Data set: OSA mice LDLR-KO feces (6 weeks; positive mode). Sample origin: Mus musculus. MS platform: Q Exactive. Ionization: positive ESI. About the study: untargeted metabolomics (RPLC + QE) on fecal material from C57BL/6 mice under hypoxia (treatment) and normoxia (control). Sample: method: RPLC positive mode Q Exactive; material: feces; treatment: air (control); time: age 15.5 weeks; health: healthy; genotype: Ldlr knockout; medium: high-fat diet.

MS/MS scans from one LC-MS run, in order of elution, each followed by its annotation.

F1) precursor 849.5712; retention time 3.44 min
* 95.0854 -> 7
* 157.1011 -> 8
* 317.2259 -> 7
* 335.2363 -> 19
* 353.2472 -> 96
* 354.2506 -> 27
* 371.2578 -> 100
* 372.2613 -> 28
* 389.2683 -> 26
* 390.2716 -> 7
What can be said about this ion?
Composition C48H81O12+; not identified further. Estimated probability 1.00.
Assigned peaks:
95.0854 C7H11+
157.1011 C12H13+
317.2259 C24H29+
335.2363 C24H31O+
353.2472 C24H33O2+
371.2578 C24H35O3+
389.2683 C24H37O4+
Structure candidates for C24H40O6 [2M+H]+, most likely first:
CC(CCC(=O)O)C1CCC2C3C(O)C(O)C4CC(O)CCC4(C)C3CC(O)C12C (30%)
1beta-Hydroxycholic acid, CC(CCC(=O)O)C1CCC2C3C(O)CC4CC(O)CC(O)C4(C)C3CC(O)C12C (7%)
2b-Hydroxycholate, CC(CCC(=O)O)C1CCC2C3C(O)CC4CC(O)C(O)CC4(C)C3CC(O)C12C (6%)
CC(CCC(=O)O)C1CCC2C3C(O)CC4(O)CC(O)CCC4(C)C3CC(O)C12C (4%)
other (53%)

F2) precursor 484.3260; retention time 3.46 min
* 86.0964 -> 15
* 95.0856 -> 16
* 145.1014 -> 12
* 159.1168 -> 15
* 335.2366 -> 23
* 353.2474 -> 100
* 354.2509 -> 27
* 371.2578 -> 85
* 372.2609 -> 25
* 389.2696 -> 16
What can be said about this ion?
Composition C26H46NO7+; not identified further. Another ion of the same compound would help confirm this. Estimated probability 0.94.
Assigned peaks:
86.0964 C5H12N+
95.0856 C7H11+
145.1014 C11H13+
159.1168 C12H15+
335.2366 C24H31O+
353.2474 C24H33O2+
371.2578 C24H35O3+
389.2696 C24H37O4+ loss of C2H9NO3

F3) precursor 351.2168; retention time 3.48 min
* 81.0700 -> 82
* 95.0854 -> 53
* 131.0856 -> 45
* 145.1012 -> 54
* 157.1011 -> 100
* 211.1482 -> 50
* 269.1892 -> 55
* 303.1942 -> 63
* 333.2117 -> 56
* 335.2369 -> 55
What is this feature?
No annotation.
